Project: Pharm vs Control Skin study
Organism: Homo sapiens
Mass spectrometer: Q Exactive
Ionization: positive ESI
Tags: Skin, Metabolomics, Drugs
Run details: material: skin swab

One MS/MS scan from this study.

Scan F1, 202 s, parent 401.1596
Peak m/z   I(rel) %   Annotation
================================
167.0705   100        C9H11O3+
245.1386   82
139.0757   76         C8H11O2+
125.0961   64         C8H13O+
97.1013    40         C7H13+
189.1120   35         C9H17O4+
111.0806   34         C7H11O+
97.0648    32         C6H9O+
383.1502   28         C22H23O6+ (loss of H2O)
217.0861   27         C13H13O3+
330.1105   27         C18H18O6+•
107.0856   25         C8H11+
93.0701    24         C7H9+
55.0548    24         C4H7+
ID: Ion formula C22H25O7+; adduct and structure open. Estimated probability 1.00.
